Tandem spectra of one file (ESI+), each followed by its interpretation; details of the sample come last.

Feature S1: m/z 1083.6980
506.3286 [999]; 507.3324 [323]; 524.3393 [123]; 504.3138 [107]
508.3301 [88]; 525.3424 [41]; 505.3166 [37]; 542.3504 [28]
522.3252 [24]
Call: Composition C58H103N2O12S2+; not identified further. Likely class: Steroids and steroid derivatives. Estimated probability 0.94. tR 5.3 min.
Candidates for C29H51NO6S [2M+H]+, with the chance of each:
3alpha,7alpha-dihydroxy-5beta-cholestan-26-oyl taurine, CC(CCCC(C)C1CCC2C3C(O)CC4CC(O)CCC4(C)C3CCC12C)C(=O)NCCS(=O)(=O)O: 0.30
not listed: 0.70

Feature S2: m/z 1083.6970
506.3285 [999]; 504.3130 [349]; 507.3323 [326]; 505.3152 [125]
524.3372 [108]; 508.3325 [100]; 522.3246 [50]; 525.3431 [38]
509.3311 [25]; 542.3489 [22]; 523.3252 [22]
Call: Composition C58H103N2O12S2+; not identified further. Likely class: Steroids and steroid derivatives. Estimated probability 0.94. tR 5.3 min.
Candidates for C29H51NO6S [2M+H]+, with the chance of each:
3alpha,7alpha-dihydroxy-5beta-cholestan-26-oyl taurine, CC(CCCC(C)C1CCC2C3C(O)CC4CC(O)CCC4(C)C3CCC12C)C(=O)NCCS(=O)(=O)O: 0.30
not listed: 0.70

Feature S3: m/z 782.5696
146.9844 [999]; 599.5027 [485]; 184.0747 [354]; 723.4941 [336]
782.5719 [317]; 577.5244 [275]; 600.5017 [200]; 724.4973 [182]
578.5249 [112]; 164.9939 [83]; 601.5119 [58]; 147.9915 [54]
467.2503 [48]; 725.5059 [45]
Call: Ion C42H82NNaO8P+, likely [M+Na]+ of C42H82NO8P; structure open. Likely class: Glycerophospholipids. Estimated probability 0.94. tR 10.9 min.
Peak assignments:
146.9844 C4H4O4P+
467.2503 C23H41NaO6P+
723.4941 C39H73NaO8P+ (loss of C3H9N)
725.5059 C39H75NaO8P+ (loss of C3H7N)
782.5719 C42H82NNaO8P+ precursor

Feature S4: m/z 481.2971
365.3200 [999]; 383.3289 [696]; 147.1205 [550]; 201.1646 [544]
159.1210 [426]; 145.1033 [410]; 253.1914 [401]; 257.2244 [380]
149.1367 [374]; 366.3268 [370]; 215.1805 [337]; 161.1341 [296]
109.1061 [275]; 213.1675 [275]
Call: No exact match. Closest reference: a known compound, CC(CCCC(C)(O)COS(=O)(=O)O)C1CCC2C3C(O)CC4CC(O)CCC4(C)C3CC(O)C12C ([M+H-2H2O]+ 497.2931), shifted by -15.9949 (-O). Ion formula C27H45O5S+. The scaffold is a hypothesis. tR 5.4 min.
Peak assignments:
145.1033 C8H17S+
147.1205 C8H19S+
159.1210 C9H19S+
161.1341 C9H21S+
201.1646 C15H21+
213.1675 C13H25S+
257.2244 C19H29+
365.3200 C24H45S+
383.3289 C27H43O+ (loss of H2O4S)

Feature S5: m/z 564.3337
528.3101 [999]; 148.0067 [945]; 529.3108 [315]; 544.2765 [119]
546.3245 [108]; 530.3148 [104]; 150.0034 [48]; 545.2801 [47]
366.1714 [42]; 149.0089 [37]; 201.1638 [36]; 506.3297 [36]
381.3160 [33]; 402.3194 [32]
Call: Ion C29H51NNaO6S+, likely [M+Na]+ of C29H51NO6S; structure open. Likely class: Steroids and steroid derivatives. Estimated probability 0.97. tR 5.3 min.
Candidates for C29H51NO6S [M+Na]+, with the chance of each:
3alpha,7alpha-dihydroxy-5beta-cholestan-26-oyl taurine, CC(CCCC(C)C1CCC2C3C(O)CC4CC(O)CCC4(C)C3CCC12C)C(=O)NCCS(=O)(=O)O: 0.30
CC(CCCCCC(=O)NCCS(=O)(=O)O)C1CCC2C3CCC4CC(O)CCC4(C)C3CC(O)C12C (in silico): 0.03
not listed: 0.67
Peak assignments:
148.0067 C4H6NO3S+
150.0034 C3H4NO6+
546.3245 C29H49NNaO5S+ (loss of H2O)

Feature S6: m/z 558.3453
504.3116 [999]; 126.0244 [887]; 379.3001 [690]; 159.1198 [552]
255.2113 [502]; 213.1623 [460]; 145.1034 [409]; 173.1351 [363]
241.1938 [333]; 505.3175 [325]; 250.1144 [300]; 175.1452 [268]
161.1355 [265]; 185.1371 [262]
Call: Ion C29H52NO7S+, likely [M+H]+ of C29H51NO7S; structure open. Likely class: Steroids and steroid derivatives. Estimated probability 0.92. tR 4.4 min.
Peak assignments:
145.1034 C8H17S+
159.1198 C9H19S+
161.1355 C9H21S+
173.1351 C10H21S+
185.1371 C11H21S+
213.1623 C16H21+
241.1938 C18H25+
504.3116 C29H46NO4S+ (loss of 3 H2O)

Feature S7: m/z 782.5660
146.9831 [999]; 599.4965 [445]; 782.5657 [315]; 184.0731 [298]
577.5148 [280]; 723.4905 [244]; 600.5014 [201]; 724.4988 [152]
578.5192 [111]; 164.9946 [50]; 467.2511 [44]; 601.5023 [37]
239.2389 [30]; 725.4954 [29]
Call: Ion C42H82NNaO8P+, likely [M+Na]+ of C42H82NO8P; structure open. Likely class: Glycerophospholipids. Estimated probability 0.95. tR 10.4 min.
Peak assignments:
467.2511 C23H41NaO6P+
723.4905 C39H73NaO8P+ (loss of C3H9N)
782.5657 C42H82NNaO8P+ precursor

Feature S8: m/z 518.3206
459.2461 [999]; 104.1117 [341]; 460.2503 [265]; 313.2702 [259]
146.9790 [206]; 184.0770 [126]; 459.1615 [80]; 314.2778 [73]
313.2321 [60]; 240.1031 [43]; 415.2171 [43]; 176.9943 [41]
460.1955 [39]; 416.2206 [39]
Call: [M+Na]+ of LPC 16:0, C24H50NO7P. Estimated probability 0.93. tR 5.9 min.
Peak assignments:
184.0770 C12H10NO+
313.2321 C16H34NaO4+
313.2702 C19H37O3+
459.2461 C21H41NaO7P+ (loss of C3H9N)

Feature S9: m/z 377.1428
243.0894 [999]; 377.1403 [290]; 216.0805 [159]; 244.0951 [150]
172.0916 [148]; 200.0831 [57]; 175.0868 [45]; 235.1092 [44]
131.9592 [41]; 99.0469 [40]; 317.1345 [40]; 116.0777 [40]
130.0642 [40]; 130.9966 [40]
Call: Level 3: C17H20N4O6 | [M+H]+ | Riboflavin or isomer | Cc1cc2nc3c(=O)[nH]c(=O)nc-3n(CC(O)C(O)C(O)CO)c2cc1C. Belongs to Organoheterocyclic compounds / Pteridines and derivatives. tR 2.7 min.
Peak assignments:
216.0805 C16H10N+

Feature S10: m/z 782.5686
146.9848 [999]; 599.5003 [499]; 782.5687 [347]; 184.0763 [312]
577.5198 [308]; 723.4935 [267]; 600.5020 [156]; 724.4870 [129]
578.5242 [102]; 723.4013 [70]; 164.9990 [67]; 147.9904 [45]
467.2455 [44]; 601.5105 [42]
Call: Ion C42H82NNaO8P+, likely [M+Na]+ of C42H82NO8P; structure open. Likely class: Glycerophospholipids. Estimated probability 0.94. tR 11.5 min.
Peak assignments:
146.9848 C4H4O4P+
184.0763 C12H10NO+
723.4935 C39H73NaO8P+ (loss of C3H9N)
724.4870 C38H72NNaO8P+ (loss of C4H10)
782.5687 C42H82NNaO8P+ precursor

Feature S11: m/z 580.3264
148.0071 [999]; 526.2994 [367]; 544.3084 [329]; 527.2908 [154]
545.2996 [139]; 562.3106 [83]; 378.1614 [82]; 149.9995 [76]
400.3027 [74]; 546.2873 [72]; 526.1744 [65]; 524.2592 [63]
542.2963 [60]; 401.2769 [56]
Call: Ion C29H51NNaO7S+, likely [M+Na]+ of C29H51NO7S; structure open. Likely class: Steroids and steroid derivatives. Estimated probability 0.91. tR 4.5 min.
Candidates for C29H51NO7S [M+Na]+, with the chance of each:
CC(CCCC(C)C1CCC2C3C(O)CC4CC(O)CCC4(C)C3CC(O)C12C)C(=O)NCCS(=O)(=O)O: 0.30
not listed: 0.70
Peak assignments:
148.0071 C4H6NO3S+

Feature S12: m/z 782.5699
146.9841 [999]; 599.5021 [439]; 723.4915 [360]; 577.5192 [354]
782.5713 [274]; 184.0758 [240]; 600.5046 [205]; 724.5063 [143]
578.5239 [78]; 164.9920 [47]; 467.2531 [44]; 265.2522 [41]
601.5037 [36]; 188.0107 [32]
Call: Ion C42H82NNaO8P+, likely [M+Na]+ of C42H82NO8P; structure open. Likely class: Glycerophospholipids. Estimated probability 0.95. tR 12.0 min.
Peak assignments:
146.9841 C4H4O4P+
164.9920 C2H7NaO5P+
184.0758 C12H10NO+
467.2531 C23H41NaO6P+
723.4915 C39H73NaO8P+ (loss of C3H9N)
782.5713 C42H82NNaO8P+ precursor

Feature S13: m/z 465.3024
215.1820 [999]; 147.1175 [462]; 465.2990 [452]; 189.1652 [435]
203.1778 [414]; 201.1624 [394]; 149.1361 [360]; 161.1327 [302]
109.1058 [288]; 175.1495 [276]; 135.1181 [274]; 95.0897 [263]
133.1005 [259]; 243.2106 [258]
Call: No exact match. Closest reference: 5beta-Cholestane-3alpha,7alpha,26-triol, CC(CO)CCCC(C)C1CCC2C3C(O)CC4CC(O)CCC4(C)C3CCC12C ([M+H-2H2O]+ 385.3465), shifted by +79.9568 (+O3S). Ion formula C27H45O4S+. Reads as sulfate added. Treat the relationship as a lead only. tR 6.0 min.
Peak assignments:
133.1005 C10H13+
135.1181 C10H15+
147.1175 C11H15+
161.1327 C12H17+
175.1495 C13H19+
201.1624 C15H21+
203.1778 C15H23+
215.1820 C13H27S+
243.2106 C18H27+
465.2990 C27H45O4S+ precursor

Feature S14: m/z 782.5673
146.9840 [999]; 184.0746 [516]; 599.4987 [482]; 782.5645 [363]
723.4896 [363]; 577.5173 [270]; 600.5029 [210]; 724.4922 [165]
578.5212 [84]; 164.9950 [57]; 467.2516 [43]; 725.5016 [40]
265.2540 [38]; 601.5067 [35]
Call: Ion C42H82NNaO8P+, likely [M+Na]+ of C42H82NO8P; structure open. Likely class: Glycerophospholipids. Estimated probability 0.96. tR 9.8 min.
Peak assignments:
146.9840 C4H4O4P+
467.2516 C23H41NaO6P+
723.4896 C39H73NaO8P+ (loss of C3H9N)

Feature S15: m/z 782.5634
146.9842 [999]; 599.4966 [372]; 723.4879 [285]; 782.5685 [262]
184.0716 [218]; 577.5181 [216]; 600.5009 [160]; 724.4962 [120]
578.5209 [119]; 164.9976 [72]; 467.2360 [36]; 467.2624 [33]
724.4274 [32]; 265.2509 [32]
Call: Ion C42H82NNaO8P+, likely [M+Na]+ of C42H82NO8P; structure open. Likely class: Glycerophospholipids. Estimated probability 0.94. tR 12.0 min.
Peak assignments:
146.9842 C4H4O4P+
723.4879 C39H73NaO8P+ (loss of C3H9N)
782.5685 C42H82NNaO8P+ precursor

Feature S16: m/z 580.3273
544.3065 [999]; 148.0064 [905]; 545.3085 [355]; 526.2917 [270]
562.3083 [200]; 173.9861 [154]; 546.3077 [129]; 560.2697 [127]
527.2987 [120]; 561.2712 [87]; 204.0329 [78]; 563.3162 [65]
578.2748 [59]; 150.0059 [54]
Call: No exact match. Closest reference: (((3a,7a,14a)-3,7,14-trihydroxy-24-oxocholan-24-yl)amino)ethanesulfonic acid, CC(CCC(=O)NCCS(=O)(=O)O)C1CCC2(O)C3C(O)CC4CC(O)CCC4(C)C3CCC12C ([M+Na]+ 538.2809), shifted by +42.0470 (+C3H6). Likely C29H51NO7S, observed as [M+Na]+. The formula is firmer than the structure. tR 4.8 min.
Peak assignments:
148.0064 C4H6NO3S+

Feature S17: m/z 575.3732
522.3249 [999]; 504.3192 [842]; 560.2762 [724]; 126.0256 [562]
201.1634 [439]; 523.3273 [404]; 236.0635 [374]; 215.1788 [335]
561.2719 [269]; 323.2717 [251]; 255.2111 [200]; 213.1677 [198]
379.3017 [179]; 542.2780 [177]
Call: Ion C29H55N2O7S+, likely [M+NH4]+ of C29H51NO7S; structure open. Likely class: Steroids and steroid derivatives. Estimated probability 0.94. tR 4.9 min.
Candidates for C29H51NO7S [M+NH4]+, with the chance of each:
CC(CCC(O)C(C)C(=O)NCCS(=O)(=O)O)C1CCC2C3C(O)CC4CC(O)CCC4(C)C3CCC12C (in silico): 0.17
not listed: 0.83
Peak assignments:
201.1634 C15H21+
213.1677 C13H25S+
215.1788 C16H23+
255.2111 C19H27+
323.2717 C19H35N2O2+
522.3249 C29H48NO5S+ (loss of 2 H2O + NH3)

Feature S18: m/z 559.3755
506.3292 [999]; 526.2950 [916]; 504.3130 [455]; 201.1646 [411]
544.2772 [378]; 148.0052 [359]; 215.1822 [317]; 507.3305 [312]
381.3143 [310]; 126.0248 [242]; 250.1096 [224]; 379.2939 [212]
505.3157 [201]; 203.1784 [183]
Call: Ion C29H55N2O6S+, likely [M+NH4]+ of C29H51NO6S; structure open. Likely class: Steroids and steroid derivatives. Estimated probability 0.90. tR 5.3 min.
Candidates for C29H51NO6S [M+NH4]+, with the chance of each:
3alpha,7alpha-dihydroxy-5beta-cholestan-26-oyl taurine, CC(CCCC(C)C1CCC2C3C(O)CC4CC(O)CCC4(C)C3CCC12C)C(=O)NCCS(=O)(=O)O: 0.45
not listed: 0.55
Peak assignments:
148.0052 C4H6NO3S+
201.1646 C15H21+
203.1784 C15H23+
215.1822 C13H27S+
250.1096 C10H20NO4S+
379.2939 C22H39N2O3+
506.3292 C29H48NO4S+ (loss of 2 H2O + NH3)

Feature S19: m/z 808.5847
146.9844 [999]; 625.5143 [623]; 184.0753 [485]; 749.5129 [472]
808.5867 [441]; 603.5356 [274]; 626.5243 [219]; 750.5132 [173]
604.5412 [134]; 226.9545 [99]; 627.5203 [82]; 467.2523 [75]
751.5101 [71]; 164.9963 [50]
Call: Composition C44H84NNaO8P+; not identified further. Likely class: Glycerophospholipids. Estimated probability 0.95. tR 12.2 min.
Peak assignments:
146.9844 C4H4O4P+
184.0753 C12H10NO+
467.2523 C23H41NaO6P+
749.5129 C41H75NaO8P+ (loss of C3H9N)
808.5867 C44H84NNaO8P+ precursor

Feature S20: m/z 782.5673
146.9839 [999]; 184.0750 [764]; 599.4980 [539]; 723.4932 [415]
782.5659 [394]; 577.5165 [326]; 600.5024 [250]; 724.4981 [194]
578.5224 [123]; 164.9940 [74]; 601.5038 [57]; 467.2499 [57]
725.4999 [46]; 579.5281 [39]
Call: Composition C42H82NNaO8P+; not identified further. Likely class: Glycerophospholipids. Estimated probability 1.00. tR 12.2 min.
Peak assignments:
146.9839 C4H4O4P+
184.0750 C12H10NO+
467.2499 C23H41NaO6P+
723.4932 C39H73NaO8P+ (loss of C3H9N)
782.5659 C42H82NNaO8P+ precursor

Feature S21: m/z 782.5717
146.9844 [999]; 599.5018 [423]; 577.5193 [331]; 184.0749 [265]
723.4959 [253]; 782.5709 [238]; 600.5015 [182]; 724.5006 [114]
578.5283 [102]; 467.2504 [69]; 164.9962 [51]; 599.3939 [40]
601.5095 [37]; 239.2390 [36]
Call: Ion C42H82NNaO8P+, likely [M+Na]+ of C42H82NO8P; structure open. Likely class: Glycerophospholipids. Estimated probability 0.95. tR 10.9 min.
Peak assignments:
146.9844 C4H4O4P+
184.0749 C12H10NO+
467.2504 C23H41NaO6P+
723.4959 C39H73NaO8P+ (loss of C3H9N)
782.5709 C42H82NNaO8P+ precursor

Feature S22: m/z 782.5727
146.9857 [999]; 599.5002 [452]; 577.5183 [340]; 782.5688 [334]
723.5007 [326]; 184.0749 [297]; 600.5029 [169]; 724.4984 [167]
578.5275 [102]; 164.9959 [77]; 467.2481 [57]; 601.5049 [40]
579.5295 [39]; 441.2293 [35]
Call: Ion C42H82NNaO8P+, likely [M+Na]+ of C42H82NO8P; structure open. Likely class: Glycerophospholipids. Estimated probability 0.95. tR 11.4 min.
Peak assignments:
184.0749 C12H10NO+
782.5688 C42H82NNaO8P+ precursor

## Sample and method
Source given for the study: animalia
Instrument: maXis
Preparation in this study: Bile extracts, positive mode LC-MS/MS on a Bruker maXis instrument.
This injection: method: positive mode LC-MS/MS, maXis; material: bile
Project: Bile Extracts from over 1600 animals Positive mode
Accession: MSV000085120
